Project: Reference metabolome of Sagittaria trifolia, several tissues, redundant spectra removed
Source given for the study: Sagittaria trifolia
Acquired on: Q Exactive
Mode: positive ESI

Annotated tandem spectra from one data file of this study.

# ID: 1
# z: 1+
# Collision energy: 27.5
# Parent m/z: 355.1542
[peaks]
(91.0547 8) C7H7+; (105.0704 12) C8H9+; (115.0546 8) C9H7+; (117.0700 6) C9H9+; (119.0860 6) C9H11+; (123.0443 4); (128.0624 4); (129.0700 5) C10H9+;
(132.0572 7); (133.0651 10) C9H9O+; (141.0699 11) C11H9+; (147.0804 15) C10H11O+; (160.0519 5); (161.0597 12) C10H9O2+; (167.0704 45) C9H11O3+; (169.0652 13) C12H9O+;
(175.0754 100) C11H11O2+; (176.0793 4); (193.0860 32) C11H13O3+; (201.0914 7) C13H13O2+; (323.0924 10); (355.1591 14)
Result: Composition C21H23O5+; not identified further. Confidence 0.99.

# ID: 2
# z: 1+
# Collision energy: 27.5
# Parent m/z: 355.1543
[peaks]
(91.0547 5) C7H7+; (94.0415 3); (107.0496 6) C7H7O+; (121.0651 3); (122.0365 9); (131.0496 4) C9H7O+; (137.0598 100) C8H9O2+; (138.0634 4);
(149.0597 7) C9H9O2+; (151.0755 15) C9H11O2+; (163.0752 5) C10H11O2+; (167.0704 14) C9H11O3+; (181.0862 6) C10H13O3+; (187.0757 8) C12H11O2+; (193.0853 6) C11H13O3+; (205.0845 4);
(231.1011 8) C14H15O3+; (263.1061 4); (291.1002 5); (295.1323 3); (323.1276 7) C20H19O4+ (CH4O lost); (355.1535 26) precursor
Result: Composition C21H23O5+; not identified further. Confidence 1.00.

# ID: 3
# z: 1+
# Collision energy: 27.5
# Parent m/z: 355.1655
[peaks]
(91.0548 1); (93.0704 1); (103.0546 3); (120.0811 100) C8H10N+; (121.0844 3); (131.0495 1); (162.0915 17) C10H12NO+; (166.0864 28) C9H12NO2+;
(190.0862 4)
Result: Likely formula C20H22N2O4 ([M+H]+, ion C20H23N2O4+). Confidence 1.00.
Ranked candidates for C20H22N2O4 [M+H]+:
- CC(=O)NC(Cc1ccccc1)C(=O)NC(Cc1ccccc1)C(=O)O: 0.47
- none of these: 0.53

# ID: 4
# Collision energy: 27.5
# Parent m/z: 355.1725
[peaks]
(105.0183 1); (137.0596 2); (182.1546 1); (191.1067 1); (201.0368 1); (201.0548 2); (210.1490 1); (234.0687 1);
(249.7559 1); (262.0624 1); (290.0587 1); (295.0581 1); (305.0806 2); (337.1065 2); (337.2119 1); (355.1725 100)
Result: Not annotated.

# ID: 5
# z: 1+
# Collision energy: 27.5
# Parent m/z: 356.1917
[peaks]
(57.0344 6) C3H5O+; (57.0707 2); (61.0290 2); (69.0343 2); (70.0657 1); (71.0499 2); (81.0340 1); (81.0704 1);
(85.0290 13) C4H5O2+; (85.1018 2); (87.0446 10) C4H7O2+; (95.0861 24) C7H11+; (97.0288 3); (113.0965 19) C7H13O+; (127.0393 2); (131.1068 100) C7H15O2+;
(132.1105 3); (145.0499 2); (177.1122 17) C8H17O4+; (181.0493 3); (193.0497 5) C10H9O4+; (194.0530 8)
Result: Likely formula C14H26O9 ([M+NH4]+, ion C14H30NO9+). Confidence 0.97.

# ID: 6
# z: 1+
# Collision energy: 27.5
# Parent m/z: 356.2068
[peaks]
(67.0551 5) C5H7+; (69.0343 14) C4H5O+; (74.0244 17) C2H4NO2+; (79.0549 7) C6H7+; (81.0705 5) C6H9+; (91.0548 8) C7H7+; (93.0704 14) C7H9+; (95.0496 8) C6H7O+;
(105.0702 10) C8H9+; (107.0495 6) C7H7O+; (107.0859 5) C8H11+; (117.0702 11) C9H9+; (121.0650 13) C8H9O+; (130.0863 17) C6H12NO2+; (145.1012 28) C11H13+; (149.0598 12) C9H9O2+;
(149.0961 7) C10H13O+; (163.1118 20) C11H15O+; (173.0960 9) C12H13O+; (191.1066 100) C12H15O2+; (209.1172 53) C12H17O3+; (338.1964 10) C18H28NO5+ (H2O lost)
Result: Composition C18H30NO6+; not identified further. Confidence 1.00.

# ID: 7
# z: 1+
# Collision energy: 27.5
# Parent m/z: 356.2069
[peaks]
(69.0343 12) C4H5O+; (74.0244 20) C2H4NO2+; (79.0549 7) C6H7+; (81.0704 5) C6H9+; (91.0548 9) C7H7+; (93.0704 11) C7H9+; (95.0496 7) C6H7O+; (105.0704 12) C8H9+;
(107.0860 8) C8H11+; (117.0702 12) C9H9+; (121.0651 14) C8H9O+; (130.0863 11) C6H12NO2+; (145.1011 31) C11H13+; (149.0598 11) C9H9O2+; (149.0961 7) C10H13O+; (163.1117 21) C11H15O+;
(173.0960 10) C12H13O+; (191.1066 100) C12H15O2+; (192.1097 5); (209.1172 59) C12H17O3+; (226.1433 5) C12H20NO3+; (338.1957 23) C18H28NO5+ (H2O lost)
Result: Composition C18H30NO6+; not identified further. Confidence 1.00.

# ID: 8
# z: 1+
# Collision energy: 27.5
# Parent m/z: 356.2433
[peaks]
(55.0188 9) C3H3O+; (55.0551 29) C4H7+; (67.0551 38) C5H7+; (69.0707 9) C5H9+; (79.0549 21) C6H7+; (81.0705 27) C6H9+; (83.0499 100) C5H7O+; (91.0548 27) C7H7+;
(93.0704 24) C7H9+; (95.0497 11) C6H7O+; (95.0860 20) C7H11+; (97.0653 27) C6H9O+; (105.0703 23) C8H9+; (107.0860 20) C8H11+; (109.1018 21) C8H13+; (121.1018 8) C9H13+;
(123.0805 12) C8H11O+; (133.1013 41) C10H13+; (135.0805 8) C9H11O+; (149.0960 9) C10H13O+; (151.1117 25) C10H15O+; (289.1797 18) C18H25O3+ (CH9NO2 lost)
Result: Likely formula C19H30O5 ([M+NH4]+, ion C19H34NO5+). Confidence 0.97.

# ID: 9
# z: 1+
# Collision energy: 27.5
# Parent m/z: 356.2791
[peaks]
(55.0551 38) C4H7+; (67.0551 38) C5H7+; (69.0707 39) C5H9+; (70.0659 26); (71.0499 29) C4H7O+; (79.0550 33) C6H7+; (81.0706 93) C6H9+; (83.0863 25) C6H11+;
(88.0764 32); (91.0546 17) C7H7+; (93.0704 33) C7H9+; (95.0861 31) C7H11+; (105.0705 25) C8H9+; (106.0867 19); (107.0860 20) C8H11+; (109.0652 31) C7H9O+;
(119.0860 18) C9H11+; (121.1013 17) C9H13+; (133.1014 16) C10H13+; (147.1167 20) C11H15+; (275.2007 100) C18H27O2+ (C2H11NO2 lost); (307.2269 73) C19H31O3+ (CH7NO lost)
Result: Composition C20H38NO4+; not identified further. Confidence 0.93.

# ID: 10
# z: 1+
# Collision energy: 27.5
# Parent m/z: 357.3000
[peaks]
(55.0551 78) C4H7+; (57.0708 50) C4H9+; (67.0551 70) C5H7+; (69.0707 100) C5H9+; (70.0660 25); (71.0863 33) C5H11+; (79.0550 42) C6H7+; (81.0705 88) C6H9+;
(83.0862 74) C6H11+; (88.0763 36); (93.0705 63) C7H9+; (95.0861 84) C7H11+; (97.0653 36) C6H9O+; (97.1018 42) C7H13+; (107.0856 38) C8H11+; (109.1015 48) C8H13+;
(121.1014 91) C9H13+; (135.1170 70) C10H15+; (149.1324 26) C11H17+; (247.2419 72) C18H31+; (265.2530 86) C18H33O+ (C3H8O3 lost); (339.2892 49) C21H39O3+ (H2O lost)
Result: C21H40O4, seen as [M+H]+: MG 18:1. Double-bond position and branching are not determined.

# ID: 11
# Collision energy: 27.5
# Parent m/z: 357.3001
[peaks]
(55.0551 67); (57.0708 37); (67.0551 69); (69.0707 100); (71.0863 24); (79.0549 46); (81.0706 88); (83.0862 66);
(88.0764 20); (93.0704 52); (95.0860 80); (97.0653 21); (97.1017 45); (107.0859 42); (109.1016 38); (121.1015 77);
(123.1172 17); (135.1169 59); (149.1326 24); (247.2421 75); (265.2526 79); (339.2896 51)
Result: Unknown.

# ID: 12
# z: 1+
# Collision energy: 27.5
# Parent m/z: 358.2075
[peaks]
(61.0292 2); (69.0344 4); (70.0658 3); (72.0816 2); (73.0293 4); (73.0656 40) C4H9O+; (81.0342 2); (85.0291 13) C4H5O2+;
(86.0970 2); (89.0604 30) C4H9O2+; (91.0759 3); (97.0291 4); (117.0914 39) C6H13O2+; (127.0393 2); (133.0861 15) C6H13O3+; (136.0618 3);
(145.0498 2); (167.0706 2); (179.1279 100) C8H19O4+; (180.1311 3); (196.1330 2); (358.2030 2)
Result: Likely formula C14H28O9 ([M+NH4]+, ion C14H32NO9+). Confidence 1.00.
Ranked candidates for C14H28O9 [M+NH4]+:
- CCOCCOCCOCCOC1OC(CO)C(O)C(O)C1O (in silico): 0.18
- none of these: 0.82

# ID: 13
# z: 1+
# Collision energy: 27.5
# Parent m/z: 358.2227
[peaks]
(55.0551 15) C4H7+; (57.0343 13) C3H5O+; (67.0551 24) C5H7+; (79.0550 17) C6H7+; (81.0706 16) C6H9+; (83.0498 12) C5H7O+; (93.0706 13) C7H9+; (95.0497 29) C6H7O+;
(97.1018 20) C7H13+; (107.0861 12) C8H11+; (109.0651 16) C7H9O+; (109.1018 12) C8H13+; (111.0442 16) C6H7O2+; (113.0600 40) C6H9O2+; (125.0966 17) C8H13O+; (137.0598 14) C8H9O2+;
(189.1121 14) C9H17O4+; (191.1071 13) C12H15O2+; (227.1286 11) C12H19O4+; (265.1433 28) C15H21O4+ (C3H11NO2 lost); (287.1640 21) C18H23O3+ (H9NO3 lost); (305.1748 100) C18H25O4+ (2 H2O + NH3 lost)
Result: Likely formula C18H28O6 ([M+NH4]+, ion C18H32NO6+). Confidence 0.97.

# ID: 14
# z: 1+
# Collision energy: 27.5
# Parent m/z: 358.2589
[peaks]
(55.0551 5) C4H7+; (57.0707 4); (60.0452 5); (67.0551 10) C5H7+; (69.0707 100) C5H9+; (70.0659 5); (71.0500 52) C4H7O+; (73.0291 8) C3H5O2+;
(79.0550 17) C6H7+; (81.0708 12) C6H9+; (83.0499 4) C5H7O+; (83.0859 3); (88.0762 5); (91.0549 5) C7H7+; (93.0705 8) C7H9+; (95.0496 6) C6H7O+;
(95.0862 6) C7H11+; (97.0652 28) C6H9O+; (105.0703 7) C8H9+; (115.0758 51) C6H11O2+; (119.0859 5) C9H11+; (340.2831 5)
Result: Composition C19H36NO5+; not identified further. Confidence 0.99.

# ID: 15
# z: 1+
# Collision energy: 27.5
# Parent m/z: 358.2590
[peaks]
(55.0551 39) C4H7+; (57.0344 25) C3H5O+; (67.0551 46) C5H7+; (69.0707 27) C5H9+; (79.0549 75) C6H7+; (81.0342 19) C5H5O+; (81.0705 100) C6H9+; (83.0862 20) C6H11+;
(91.0547 38) C7H7+; (93.0705 60) C7H9+; (95.0497 26) C6H7O+; (95.0861 37) C7H11+; (97.0655 17) C6H9O+; (97.1017 25) C7H13+; (105.0704 30) C8H9+; (107.0859 34) C8H11+;
(109.0650 75) C7H9O+; (119.0859 20) C9H11+; (121.1013 47) C9H13+; (125.0964 30) C8H13O+; (131.0857 20) C10H11+; (149.0963 22) C10H13O+
Result: Likely formula C19H32O5 ([M+NH4]+, ion C19H36NO5+). Confidence 0.95.

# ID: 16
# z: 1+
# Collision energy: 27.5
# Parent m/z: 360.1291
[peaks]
(69.0342 2); (70.0659 2); (72.0815 3); (85.0289 7) C4H5O2+; (86.0971 2); (87.0445 2); (89.0393 4); (91.0548 2);
(97.0290 1); (98.9848 1); (107.0495 2); (117.0335 5) C8H5O+; (121.0653 1); (127.0394 1); (135.0442 14) C8H7O2+; (137.0603 1);
(145.0283 11) C9H5O2+; (151.0391 7) C8H7O3+; (163.0391 100) C9H7O3+; (164.0429 3); (181.0495 40) C9H9O4+; (207.0652 1)
Result: Glucocaffeic acid, O=C(O)C=Cc1ccc(OC2OC(CO)C(O)C(O)C2O)c(O)c1 or a close isomer (C15H18O9, [M+NH4]+). Confidence 0.91.
Ranked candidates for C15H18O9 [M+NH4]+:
- Glucocaffeic acid, O=C(O)C=Cc1ccc(OC2OC(CO)C(O)C(O)C2O)c(O)c1: 0.22
- Caffeic acid 3-glucoside, O=C(O)C=Cc1ccc(O)c(OC2OC(CO)C(O)C(O)C2O)c1: 0.21
- Caffeic acid hexoside, O=C(C=Cc1ccc(O)c(O)c1)OC1OC(CO)C(O)C(O)C1O: 0.11
- none of these: 0.46

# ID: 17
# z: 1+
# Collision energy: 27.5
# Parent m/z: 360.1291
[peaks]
(65.0394 1); (69.0342 1); (85.0292 5) C4H5O2+; (86.0970 1); (97.0294 1); (117.0702 1); (121.0289 2); (127.0392 1);
(133.0282 2); (133.0645 1); (135.0437 2); (145.0493 1); (149.0234 100) C8H5O3+; (150.0266 4); (163.0390 67) C9H7O3+; (163.0750 3);
(164.0428 2); (181.0495 37) C9H9O4+; (182.0520 1); (207.0652 4); (208.0728 3)
Result: Composition C15H22NO9+; not identified further. Confidence 1.00.

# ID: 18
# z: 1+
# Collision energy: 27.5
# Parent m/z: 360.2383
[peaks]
(55.0551 52) C4H7+; (67.0551 100) C5H7+; (69.0707 83) C5H9+; (79.0550 63) C6H7+; (81.0706 99) C6H9+; (91.0550 59) C7H7+; (93.0704 75) C7H9+; (95.0497 43) C6H7O+;
(95.0861 62) C7H11+; (97.0653 40) C6H9O+; (105.0702 31) C8H9+; (107.0858 50) C8H11+; (109.0651 34) C7H9O+; (119.0855 38) C9H11+; (121.1014 76) C9H13+; (123.0808 28) C8H11O+;
(149.0963 38) C10H13O+; (153.0913 31) C9H13O2+; (167.1066 31) C10H15O2+; (193.1220 32) C12H17O2+; (289.1804 81) C18H25O3+ (H9NO3 lost); (307.1904 50) C18H27O4+ (2 H2O + NH3 lost)
Result: Likely formula C18H30O6 ([M+NH4]+, ion C18H34NO6+). Confidence 0.95.

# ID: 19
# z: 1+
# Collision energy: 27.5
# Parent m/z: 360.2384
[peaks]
(55.0552 31) C4H7+; (57.0344 34) C3H5O+; (67.0551 87) C5H7+; (69.0707 37) C5H9+; (79.0549 60) C6H7+; (81.0342 39) C5H5O+; (81.0704 40) C6H9+; (83.0864 27) C6H11+;
(91.0548 33) C7H7+; (93.0704 42) C7H9+; (95.0497 50) C6H7O+; (95.0860 41) C7H11+; (97.0654 31) C6H9O+; (97.1016 22) C7H13+; (107.0494 29) C7H7O+; (107.0859 38) C8H11+;
(109.0652 100) C7H9O+; (109.1013 24) C8H13+; (125.0965 29) C8H13O+; (135.0805 23) C9H11O+; (173.1180 24) C9H17O3+; (289.1787 40)
Result: Likely formula C18H30O6 ([M+NH4]+, ion C18H34NO6+). Confidence 0.97.

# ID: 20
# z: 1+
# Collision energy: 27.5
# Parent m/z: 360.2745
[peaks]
(55.0551 53) C4H7+; (67.0550 71) C5H7+; (69.0707 76) C5H9+; (71.0500 57) C4H7O+; (79.0549 77) C6H7+; (81.0707 53) C6H9+; (83.0863 31) C6H11+; (93.0705 76) C7H9+;
(95.0861 37) C7H11+; (97.0651 28) C6H9O+; (97.1016 31) C7H13+; (105.0702 24) C8H9+; (107.0860 53) C8H11+; (109.1016 57) C8H13+; (119.0858 17) C9H11+; (121.1014 74) C9H13+;
(125.0964 36) C8H13O+; (153.1275 49) C10H17O+; (155.1070 19) C9H15O2+; (173.1176 100) C9H17O3+; (189.1122 37) C9H17O4+; (275.2011 44) C18H27O2+ (CH11NO3 lost)
Result: Likely formula C19H34O5 ([M+NH4]+, ion C19H38NO5+). Class: Fatty Acyls. Confidence 0.94.

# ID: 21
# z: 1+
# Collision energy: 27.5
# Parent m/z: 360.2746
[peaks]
(55.0552 38) C4H7+; (67.0551 82) C5H7+; (69.0707 40) C5H9+; (71.0499 90) C4H7O+; (79.0549 73) C6H7+; (81.0706 46) C6H9+; (83.0861 25) C6H11+; (91.0549 26) C7H7+;
(93.0705 92) C7H9+; (95.0861 34) C7H11+; (97.1018 27) C7H13+; (105.0703 20) C8H9+; (107.0860 57) C8H11+; (109.1015 54) C8H13+; (119.0862 19) C9H11+; (121.1014 84) C9H13+;
(125.0961 19) C8H13O+; (153.1276 53) C10H17O+; (155.1068 30) C9H15O2+; (173.1174 100) C9H17O3+; (189.1119 26) C9H17O4+; (275.2007 57) C18H27O2+ (CH11NO3 lost)
Result: Likely formula C19H34O5 ([M+NH4]+, ion C19H38NO5+). Confidence 0.96.

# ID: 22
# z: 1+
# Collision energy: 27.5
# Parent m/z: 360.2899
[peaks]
(55.0551 7) C4H7+; (67.0550 4); (69.0707 4); (70.0659 36) C4H8N+; (71.0862 4) C5H11+; (72.0816 100) C4H10N+; (79.0549 3); (81.0707 6) C6H9+;
(93.0705 5) C7H9+; (95.0496 5) C6H7O+; (95.0861 5) C7H11+; (98.0605 25) C5H8NO+; (107.0861 4) C8H11+; (109.0649 7) C7H9O+; (140.1069 5) C8H14NO+; (165.1275 35) C11H17O+;
(208.1702 4) C13H22NO+; (238.1807 4) C14H24NO2+; (246.1857 5) C16H24NO+; (262.2164 16) C17H28NO+ (C6H10O lost); (342.2795 5) C23H36NO+ (H2O lost); (360.2904 36) precursor
Result: Composition C23H38NO2+; not identified further. Confidence 0.99.

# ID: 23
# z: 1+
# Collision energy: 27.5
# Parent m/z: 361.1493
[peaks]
(69.0344 3); (79.0549 9); (81.0706 2); (85.0291 5); (91.0546 5) C7H7+; (93.0705 15) C7H9+; (95.0498 4); (98.9847 2);
(121.0651 20) C8H9O+; (123.0445 3); (123.0807 8) C8H11O+; (139.0755 15) C8H11O2+; (140.0469 5); (149.0597 7) C9H9O2+; (155.0703 2); (167.0704 100) C9H11O3+;
(168.0739 4); (185.0805 2); (199.0610 5); (199.0965 30) C10H15O4+; (278.9553 2); (361.1459 3) precursor
Result: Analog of Dehydrologanin (COC(=O)C1=COC(OC2OC(CO)C(O)C(O)C2O)C2C(C)C(=O)CC12); mass difference -27.9949, -CO. Likely C16H24O9, observed as [M+H]+. The scaffold is a hypothesis.

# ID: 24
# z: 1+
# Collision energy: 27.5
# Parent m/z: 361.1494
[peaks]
(67.0552 5) C5H7+; (79.0549 12) C6H7+; (81.0705 4); (86.0971 4); (91.0548 19) C7H7+; (93.0704 3); (97.0652 3); (105.0703 7) C8H9+;
(107.0860 55) C8H11+; (109.0652 4); (109.1015 5) C8H13+; (115.0547 7) C9H7+; (117.0703 10) C9H9+; (119.0605 4); (125.0962 5) C8H13O+; (135.0806 100) C9H11O+;
(136.0840 4); (153.0910 4) C9H13O2+; (163.0755 98) C10H11O2+; (164.0791 4); (181.0860 35) C10H13O3+; (199.0966 7) C10H15O4+
Result: Likely formula C16H24O9 ([M+H]+, ion C16H25O9+). Confidence 0.97.

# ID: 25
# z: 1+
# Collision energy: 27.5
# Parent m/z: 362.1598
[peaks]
(91.0548 13) C7H7+; (103.0546 8) C8H7+; (107.0495 10) C7H7O+; (131.0492 29) C9H7O+; (132.0571 36) C9H8O+•; (133.0648 8) C9H9O+; (135.0443 13) C8H7O2+; (160.0520 19) C10H8O2+•;
(161.0598 23) C10H9O2+; (165.0547 13) C9H9O3+; (167.0704 11) C9H11O3+; (177.0548 17) C10H9O3+; (179.0702 24) C10H11O3+; (180.0782 37) C10H12O3+•; (191.0703 66) C11H11O3+; (192.0780 100) C11H12O3+•;
(295.0970 7) C18H15O4+ (CH9NO2 lost); (315.1228 28) C18H19O5+ (CH5NO lost); (327.1223 41) C19H19O5+ (H2O + NH3 lost); (345.1332 77) C19H21O6+ (NH3 lost); (346.1371 7); (362.1599 13) precursor
Result: Likely formula C19H20O6 ([M+NH4]+, ion C19H24NO6+). Confidence 0.75.
